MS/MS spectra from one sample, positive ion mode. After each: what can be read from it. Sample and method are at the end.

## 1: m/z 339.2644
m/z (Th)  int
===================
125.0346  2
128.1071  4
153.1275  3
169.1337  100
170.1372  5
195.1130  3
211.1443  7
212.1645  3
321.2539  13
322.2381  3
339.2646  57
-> Peaks explained: 321.2539 C19H33N2O2+, 211.1443 C11H19N2O2+, 169.1337 C9H17N2O+. Ion formula C19H35N2O3+; adduct and structure open. Eluted at 5.4 min.

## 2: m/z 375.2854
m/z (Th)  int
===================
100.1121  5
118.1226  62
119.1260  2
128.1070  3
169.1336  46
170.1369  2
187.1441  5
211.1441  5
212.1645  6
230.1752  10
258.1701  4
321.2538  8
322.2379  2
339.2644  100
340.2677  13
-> C19H39N2O5+; most likely C19H38N2O5 as [M+H]+. No structure assigned. Likely class: Carboxylic acids and derivatives. Eluted at 5.4 min.
Ranked candidates for C19H38N2O5 [M+H]+: CCCCCCCC(O)CC(=O)NC(CO)C(=O)NC(CO)CC(C)C (44%); something else (56%)

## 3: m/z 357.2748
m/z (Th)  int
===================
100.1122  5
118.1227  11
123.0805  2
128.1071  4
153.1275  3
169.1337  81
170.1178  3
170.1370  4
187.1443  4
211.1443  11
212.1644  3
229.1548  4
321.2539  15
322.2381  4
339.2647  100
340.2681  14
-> Peaks explained: 339.2647 C19H35N2O3+, 169.1337 C9H17N2O+. C19H37N2O4+; most likely C19H36N2O4 as [M+H]+. No structure assigned. Eluted at 5.4 min.

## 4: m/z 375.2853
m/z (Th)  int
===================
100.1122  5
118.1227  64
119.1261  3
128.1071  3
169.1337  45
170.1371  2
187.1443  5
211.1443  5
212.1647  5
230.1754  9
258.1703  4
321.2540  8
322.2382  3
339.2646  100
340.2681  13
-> C19H39N2O5+; most likely C19H38N2O5 as [M+H]+. No structure assigned. Likely class: Carboxylic acids and derivatives. Eluted at 5.5 min.
Ranked candidates for C19H38N2O5 [M+H]+: CCCCCCCC(O)CC(=O)NC(CO)C(=O)NC(CO)CC(C)C (44%); something else (56%)

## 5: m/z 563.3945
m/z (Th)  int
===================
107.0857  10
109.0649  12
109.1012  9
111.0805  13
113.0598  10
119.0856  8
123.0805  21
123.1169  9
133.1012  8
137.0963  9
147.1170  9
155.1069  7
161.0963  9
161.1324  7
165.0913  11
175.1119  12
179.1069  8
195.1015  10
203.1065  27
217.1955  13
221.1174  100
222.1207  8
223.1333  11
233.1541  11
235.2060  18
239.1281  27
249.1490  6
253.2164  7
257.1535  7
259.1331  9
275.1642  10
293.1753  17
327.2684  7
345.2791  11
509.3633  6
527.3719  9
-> Peaks explained: 293.1753 C17H25O4+, 239.1281 C13H19O4+, 235.2060 C16H27O+, 221.1174 C13H17O3+, 203.1065 C13H15O2+, 123.0805 C8H11O+. Ion formula C33H55O7+; adduct and structure open. Eluted at 6.7 min.

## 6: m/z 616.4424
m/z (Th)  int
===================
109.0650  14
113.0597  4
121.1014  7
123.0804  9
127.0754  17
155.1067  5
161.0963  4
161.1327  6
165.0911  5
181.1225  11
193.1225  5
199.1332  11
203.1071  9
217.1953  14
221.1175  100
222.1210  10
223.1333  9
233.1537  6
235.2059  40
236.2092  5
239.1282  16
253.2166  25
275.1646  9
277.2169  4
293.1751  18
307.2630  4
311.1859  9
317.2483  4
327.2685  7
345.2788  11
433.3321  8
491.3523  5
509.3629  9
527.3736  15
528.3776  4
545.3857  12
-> C33H62NO9+; most likely C33H58O9 as [M+NH4]+. No structure assigned. Eluted at 6.8 min.

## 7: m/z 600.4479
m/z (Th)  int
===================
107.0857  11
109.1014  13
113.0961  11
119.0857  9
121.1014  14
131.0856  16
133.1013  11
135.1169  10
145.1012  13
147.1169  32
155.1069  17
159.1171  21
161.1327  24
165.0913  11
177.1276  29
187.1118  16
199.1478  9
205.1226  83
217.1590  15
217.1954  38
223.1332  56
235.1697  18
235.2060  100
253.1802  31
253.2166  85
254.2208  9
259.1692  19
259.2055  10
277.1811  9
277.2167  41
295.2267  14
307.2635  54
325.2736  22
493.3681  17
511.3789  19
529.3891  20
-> C33H62NO8+; most likely C33H58O8 as [M+NH4]+. No structure assigned. Eluted at 6.9 min.

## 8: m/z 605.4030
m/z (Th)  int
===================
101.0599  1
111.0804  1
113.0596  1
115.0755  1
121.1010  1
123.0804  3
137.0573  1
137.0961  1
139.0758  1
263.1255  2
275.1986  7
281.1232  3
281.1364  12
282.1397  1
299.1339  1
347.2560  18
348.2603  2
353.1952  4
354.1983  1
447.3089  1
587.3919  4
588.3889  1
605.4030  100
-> C33H58NaO8+; most likely C33H58O8 as [M+Na]+. No structure assigned. Eluted at 6.9 min.

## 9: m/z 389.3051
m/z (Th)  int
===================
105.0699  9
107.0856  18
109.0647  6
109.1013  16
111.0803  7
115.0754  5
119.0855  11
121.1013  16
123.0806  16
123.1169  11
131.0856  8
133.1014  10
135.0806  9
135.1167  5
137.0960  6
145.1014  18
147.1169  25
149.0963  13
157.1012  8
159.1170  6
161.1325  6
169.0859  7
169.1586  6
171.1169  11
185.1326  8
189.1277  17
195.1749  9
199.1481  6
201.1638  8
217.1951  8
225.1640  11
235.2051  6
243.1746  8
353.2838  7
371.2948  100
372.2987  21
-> Peaks explained: 371.2948 C25H39O2+, 147.1169 C11H15+, 145.1014 C11H13+, 107.0856 C8H11+. Ion formula C25H41O3+; adduct and structure open. Eluted at 6.9 min.

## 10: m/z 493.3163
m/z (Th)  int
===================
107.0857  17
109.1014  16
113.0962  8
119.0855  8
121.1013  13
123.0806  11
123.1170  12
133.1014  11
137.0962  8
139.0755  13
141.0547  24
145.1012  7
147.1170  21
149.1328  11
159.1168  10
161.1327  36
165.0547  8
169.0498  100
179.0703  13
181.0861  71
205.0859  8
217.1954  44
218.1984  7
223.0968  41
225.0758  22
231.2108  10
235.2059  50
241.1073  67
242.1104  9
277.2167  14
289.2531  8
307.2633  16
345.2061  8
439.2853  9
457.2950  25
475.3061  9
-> Fragment formulas: 241.1073 C12H17O5+, 235.2059 C16H27O+, 181.0861 C10H13O3+, 169.0498 C8H9O4+. Ion formula C28H45O7+; adduct and structure open. Eluted at 7.0 min.

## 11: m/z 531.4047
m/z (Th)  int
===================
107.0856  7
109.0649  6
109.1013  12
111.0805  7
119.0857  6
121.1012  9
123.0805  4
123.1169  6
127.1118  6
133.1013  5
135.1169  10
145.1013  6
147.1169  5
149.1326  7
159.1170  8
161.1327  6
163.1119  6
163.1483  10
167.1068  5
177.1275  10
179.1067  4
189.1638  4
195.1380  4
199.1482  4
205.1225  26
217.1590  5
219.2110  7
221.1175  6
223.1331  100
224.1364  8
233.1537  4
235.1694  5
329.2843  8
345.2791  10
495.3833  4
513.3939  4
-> Ion formula C33H55O5+; adduct and structure open. Eluted at 7.1 min.

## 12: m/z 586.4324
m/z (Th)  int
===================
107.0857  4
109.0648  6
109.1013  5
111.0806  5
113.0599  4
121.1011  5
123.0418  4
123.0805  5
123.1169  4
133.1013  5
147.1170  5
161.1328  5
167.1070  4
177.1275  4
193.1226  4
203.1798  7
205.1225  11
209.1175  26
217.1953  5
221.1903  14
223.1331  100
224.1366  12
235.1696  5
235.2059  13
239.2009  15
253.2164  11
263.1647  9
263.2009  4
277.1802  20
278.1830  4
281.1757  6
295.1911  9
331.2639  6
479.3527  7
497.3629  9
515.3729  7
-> C32H60NO8+; most likely C32H56O8 as [M+NH4]+. No structure assigned. Eluted at 7.1 min.

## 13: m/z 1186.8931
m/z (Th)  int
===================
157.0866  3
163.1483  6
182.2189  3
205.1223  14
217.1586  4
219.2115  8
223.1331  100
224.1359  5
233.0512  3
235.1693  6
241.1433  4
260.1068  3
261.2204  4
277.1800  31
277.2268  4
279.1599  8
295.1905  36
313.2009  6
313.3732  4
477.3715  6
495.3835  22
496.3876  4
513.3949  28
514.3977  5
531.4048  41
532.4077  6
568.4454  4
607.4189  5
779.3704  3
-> No annotation. Eluted at 7.1 min.

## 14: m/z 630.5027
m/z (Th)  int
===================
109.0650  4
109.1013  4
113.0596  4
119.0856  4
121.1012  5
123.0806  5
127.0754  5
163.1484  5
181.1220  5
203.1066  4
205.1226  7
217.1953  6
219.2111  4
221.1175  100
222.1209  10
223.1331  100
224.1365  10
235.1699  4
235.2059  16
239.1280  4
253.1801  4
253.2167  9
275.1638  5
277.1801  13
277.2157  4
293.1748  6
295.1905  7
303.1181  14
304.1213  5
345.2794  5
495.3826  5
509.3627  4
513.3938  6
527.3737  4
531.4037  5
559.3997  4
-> No confident match or formula. Eluted at 7.1 min.

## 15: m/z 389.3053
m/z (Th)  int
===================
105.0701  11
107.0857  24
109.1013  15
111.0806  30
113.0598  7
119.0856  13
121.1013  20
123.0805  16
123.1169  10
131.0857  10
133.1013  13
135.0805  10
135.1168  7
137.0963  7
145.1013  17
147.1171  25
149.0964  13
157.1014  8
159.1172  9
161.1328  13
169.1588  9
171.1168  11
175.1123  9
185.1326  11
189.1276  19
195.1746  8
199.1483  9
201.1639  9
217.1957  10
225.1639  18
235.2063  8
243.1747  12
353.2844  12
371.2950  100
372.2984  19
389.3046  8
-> Fragments: 371.2950 C25H39O2+, 111.0806 C7H11O+. Ion formula C25H41O3+; adduct and structure open. Eluted at 7.1 min.

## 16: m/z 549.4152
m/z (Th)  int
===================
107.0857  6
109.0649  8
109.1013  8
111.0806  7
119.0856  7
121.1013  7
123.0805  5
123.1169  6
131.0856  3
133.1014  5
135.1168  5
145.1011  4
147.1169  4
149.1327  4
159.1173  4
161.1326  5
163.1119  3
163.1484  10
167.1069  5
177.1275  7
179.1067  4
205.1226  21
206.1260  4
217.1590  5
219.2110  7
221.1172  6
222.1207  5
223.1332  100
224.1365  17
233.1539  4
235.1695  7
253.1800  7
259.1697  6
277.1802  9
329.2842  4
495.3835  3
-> Ion formula C33H57O6+; adduct and structure open. Eluted at 7.2 min.

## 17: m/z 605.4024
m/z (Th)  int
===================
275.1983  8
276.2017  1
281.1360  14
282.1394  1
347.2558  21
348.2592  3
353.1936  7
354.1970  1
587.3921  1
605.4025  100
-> C33H58NaO8+; most likely C33H58O8 as [M+Na]+. No structure assigned. Eluted at 7.2 min.

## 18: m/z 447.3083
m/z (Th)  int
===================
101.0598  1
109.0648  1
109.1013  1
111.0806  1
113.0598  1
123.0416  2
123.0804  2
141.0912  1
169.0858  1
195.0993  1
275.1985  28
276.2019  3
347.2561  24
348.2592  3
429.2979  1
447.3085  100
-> C25H44NaO5+; most likely C25H44O5 as [M+Na]+. No structure assigned. Eluted at 7.2 min.

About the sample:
Sample origin: Variovorax sp. YR750
Mass spectrometer: Q Exactive
Run details: extract: methanol-water (1:1); material: culture supernatant; method: C18 reverse phase, positive mode, Q Exactive; strain: Variovorax sp. YR750; medium: R2A
Data set: Populus trees 153 microbial isolates
Repository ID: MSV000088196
